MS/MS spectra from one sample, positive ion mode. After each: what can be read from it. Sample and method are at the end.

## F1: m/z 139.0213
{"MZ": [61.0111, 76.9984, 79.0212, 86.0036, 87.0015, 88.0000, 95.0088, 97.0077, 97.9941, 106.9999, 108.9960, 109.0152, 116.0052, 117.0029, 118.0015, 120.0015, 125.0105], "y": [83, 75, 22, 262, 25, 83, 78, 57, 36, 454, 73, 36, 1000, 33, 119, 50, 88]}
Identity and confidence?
No confident match or formula. Elutes at 62 s.

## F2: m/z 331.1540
{"MZ": [91.0542, 95.0492, 107.0491, 119.0492, 129.0700, 135.0804, 137.0597, 145.0650, 149.0595, 151.0753, 157.0649, 161.0599, 163.0754, 167.0856, 174.0677, 175.0751, 189.0910, 193.1014, 195.0289, 195.0801, 207.1013, 209.0954, 221.0599, 221.0963, 223.0749, 225.0904, 227.1068, 249.0912, 253.0873, 253.1221, 255.1013, 267.1017, 281.1168, 285.1122, 287.1277, 313.1432], "y": [119, 53, 44, 119, 92, 51, 646, 39, 167, 1000, 131, 88, 243, 62, 43, 42, 427, 44, 89, 164, 49, 48, 66, 85, 73, 57, 293, 65, 128, 192, 313, 43, 59, 176, 329, 77], "annotation": ["C7H7+", "C6H7O+", "C7H7O+", "C8H7O+", "C10H9+", "C9H11O+", "C8H9O2+", "", "C9H9O2+", "C9H11O2+", "C11H9O+", "C10H9O2+", "C10H11O2+", "C13H11+", "", "C11H11O2+", "C12H13O2+", "C15H13+", "C9H7O5+", "C14H11O+", "C12H15O3+", "C15H13O+", "", "C16H13O+", "", "C15H13O2+", "C15H15O2+", "C17H13O2+ (C2H10O3 lost)", "", "C17H17O2+ (C2H6O3 lost)", "C16H15O3+ (C3H8O2 lost)", "C17H15O3+ (C2H8O2 lost)", "C18H17O3+ (CH6O2 lost)", "C17H17O4+ (C2H6O lost)", "C17H19O4+ (C2H4O lost)", "C19H21O4+ (H2O lost)"]}
Identity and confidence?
The ion is C19H23O5+. Elutes at 51 s.

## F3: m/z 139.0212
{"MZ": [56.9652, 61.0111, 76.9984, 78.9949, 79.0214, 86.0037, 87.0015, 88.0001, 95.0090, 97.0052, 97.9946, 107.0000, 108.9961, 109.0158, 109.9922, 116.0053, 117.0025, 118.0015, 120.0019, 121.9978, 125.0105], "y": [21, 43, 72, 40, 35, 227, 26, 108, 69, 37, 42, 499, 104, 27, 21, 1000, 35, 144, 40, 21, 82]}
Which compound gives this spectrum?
Unknown. Elutes at 44 s.

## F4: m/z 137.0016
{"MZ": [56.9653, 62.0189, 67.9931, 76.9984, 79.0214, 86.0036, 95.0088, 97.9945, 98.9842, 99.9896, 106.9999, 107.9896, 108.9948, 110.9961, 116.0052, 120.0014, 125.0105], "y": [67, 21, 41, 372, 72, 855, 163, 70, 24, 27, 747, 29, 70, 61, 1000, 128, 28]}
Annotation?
Unassigned. Elutes at 48 s.

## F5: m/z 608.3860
{"MZ": [87.0441, 89.0598, 99.9337, 113.9388, 131.0705, 133.0858, 155.0534, 177.1123, 307.2094, 458.3806, 465.6504, 483.7074, 521.9237], "y": [108, 1000, 25, 26, 38, 605, 27, 145, 30, 28, 23, 35, 28], "annotation": ["C4H7O2+", "C4H9O2+ from *CCOCCO", "", "", "", "C6H13O3+ from *CCOCCOCCO", "", "C8H17O4+ from *CCOCCOCCOCCO", "", "", "", "", ""]}
Best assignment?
C26H54O14, seen as [M+NH4]+; assigned to HO-PEG13-OH, OCCOCCOCCOCCOCCOCCOCCOCCOCCOCCOCCOCCOCCO. Class: Organooxygen compounds. Elutes at 54 s.
Structure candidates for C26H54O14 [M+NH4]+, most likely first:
- HO-PEG13-OH, OCCOCCOCCOCCOCCOCCOCCOCCOCCOCCOCCOCCOCCO: 96%
- other: 4%

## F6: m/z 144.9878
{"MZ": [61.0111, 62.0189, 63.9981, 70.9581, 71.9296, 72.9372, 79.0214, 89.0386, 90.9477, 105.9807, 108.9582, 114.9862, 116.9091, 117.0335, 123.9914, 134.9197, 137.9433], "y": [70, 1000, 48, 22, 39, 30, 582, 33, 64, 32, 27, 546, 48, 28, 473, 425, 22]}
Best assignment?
No annotation. Elutes at 47 s.

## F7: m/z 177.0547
{"MZ": [55.0183, 61.0111, 79.0544, 89.0386, 91.0543, 93.0698, 95.0491, 98.9753, 103.0542, 105.0700, 116.9661, 116.9858, 117.0335, 118.0413, 121.0648, 121.1012, 131.0856, 133.0647, 134.9964, 135.0440, 145.0284, 148.9556, 149.0598, 149.0963, 153.9593, 162.0313, 177.0546], "y": [14, 21, 55, 20, 45, 35, 22, 33, 50, 50, 13, 45, 78, 111, 536, 18, 43, 477, 36, 18, 147, 20, 97, 33, 14, 11, 1000], "annotation": ["", "", "C6H7+ (C4H2O3 lost)", "", "C7H7+ (C3H2O3 lost)", "", "C6H7O+ (C4H2O2 lost)", "", "C8H7+ (C2H2O3 lost)", "C8H9+ (C2O3 lost)", "", "", "", "C8H6O+•", "C8H9O+ (C2O2 lost)", "", "", "C9H9O+ (CO2 lost)", "", "", "", "", "C9H9O2+ (CO lost)", "", "", "", "C10H9O3+ (precursor)"]}
Best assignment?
Level 3: C10H8O3 | [M+H]+ | herniarin or isomer | COc1ccc2ccc(=O)oc2c1. Compound class: Phenylpropanoids and polyketides / Coumarins and derivatives. Elutes at 59 s.

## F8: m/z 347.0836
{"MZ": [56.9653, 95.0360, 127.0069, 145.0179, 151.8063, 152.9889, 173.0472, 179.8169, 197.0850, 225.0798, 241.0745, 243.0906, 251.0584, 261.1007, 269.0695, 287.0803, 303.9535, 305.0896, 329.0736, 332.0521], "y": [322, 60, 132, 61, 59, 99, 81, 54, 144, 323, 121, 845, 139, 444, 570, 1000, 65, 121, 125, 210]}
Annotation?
Unassigned. Elutes at 62 s.

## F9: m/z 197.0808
{"MZ": [61.0111, 71.0495, 79.0543, 81.0700, 95.0492, 95.0856, 97.0285, 99.0442, 105.0699, 107.0491, 107.0856, 109.0647, 111.0441, 111.0804, 123.0442, 123.0801, 127.0389, 133.0648, 134.9564, 137.0600, 150.9508, 151.0393, 151.0752, 153.0552, 168.9618, 179.0702, 179.1544, 197.0808], "y": [33, 43, 48, 73, 154, 68, 61, 21, 79, 28, 30, 74, 29, 346, 43, 59, 1000, 70, 21, 22, 55, 76, 129, 37, 37, 195, 37, 184], "annotation": ["", "C4H7O+", "C6H7+", "C6H9+", "C6H7O+", "C7H11+", "C5H5O2+", "", "C8H9+ (C2H4O4 lost)", "", "", "C7H9O+ (C3H4O3 lost)", "", "C7H11O+ (C3H2O3 lost)", "C7H7O2+ (C3H6O2 lost)", "C8H11O+ (C2H2O3 lost)", "C6H7O3+ (C4H6O lost)", "C9H9O+ (CH2O2 + H2O lost)", "", "", "", "C8H7O3+ (C2H6O lost)", "C9H11O2+ (CH2O2 lost)", "", "", "C10H11O3+ (H2O lost)", "", "C10H13O4+ (precursor)"]}
Best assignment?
Likely formula C10H12O4 ([M+H]+, ion C10H13O4+). Elutes at 42 s.
Structure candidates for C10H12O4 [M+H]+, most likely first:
- Sweroside aglycone, C=CC1C(O)OC=C2C(=O)OCCC21: 15%
- other: 85%

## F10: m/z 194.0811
{"MZ": [117.0335, 135.0439, 145.0284, 149.0597, 163.0389, 177.0546, 194.0811], "y": [70, 79, 550, 41, 33, 1000, 100], "annotation": ["C8H5O+ (C2H7NO2 lost)", "C8H7O2+ (C2H5NO lost)", "C9H5O2+ (CH7NO lost)", "C9H9O2+ (CH3NO lost)", "C9H7O3+ caffeoyl acylium", "C10H9O3+ feruloyl acylium", "C10H12NO3+ (precursor)"]}
What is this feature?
Ferulamide, C10H11NO3, [M+H]+, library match (level 2). SMILES COc1cc(C=CC(N)=O)ccc1O No standard was run, so an isomer is possible. Class: Cinnamic acids and derivatives. Elutes at 44 s.

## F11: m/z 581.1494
{"MZ": [73.8752, 119.1462, 191.0671, 287.0553, 299.0549, 311.0551, 329.0657, 339.0851, 353.0648, 383.0771, 395.0746, 413.0867, 431.0978, 449.1071, 457.6735, 581.1474], "y": [45, 49, 60, 855, 366, 139, 1000, 111, 207, 137, 70, 224, 368, 746, 55, 114], "annotation": ["", "", "", "C15H11O6+", "C16H11O6+", "C17H11O6+", "C17H13O7+", "C19H15O6+", "C19H13O7+", "C20H15O8+", "", "C21H17O9+", "C21H19O10+", "C21H21O11+", "", "C26H29O15+ (precursor)"]}
What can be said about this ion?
The ion is C26H29O15+. Class: Flavonoids. Elutes at 37 s.

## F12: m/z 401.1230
{"MZ": [71.0494, 85.0285, 129.0544, 179.8815, 195.0398, 239.7861, 255.0651, 302.3502, 401.1237], "y": [111, 144, 25, 21, 25, 21, 1000, 22, 103], "annotation": ["C4H7O+", "C4H5O2+", "", "", "", "", "C15H11O4+", "", "C21H21O8+ (precursor)"]}
What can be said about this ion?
Likely formula C21H20O8 ([M+H]+, ion C21H21O8+). Elutes at 55 s.
Structure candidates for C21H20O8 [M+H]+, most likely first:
- CC1OC(Oc2cc(O)cc3oc(-c4ccccc4)cc(=O)c23)C(O)C(O)C1O: 11%
- other: 89%

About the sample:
Instrument: Q Exactive
Preparation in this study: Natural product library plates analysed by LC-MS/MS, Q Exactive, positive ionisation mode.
This injection: material: natural product library plate; method: Q Exactive, positive mode
Title: NIH NPAC ACONN Natural Products - Q-Exactive - Positive
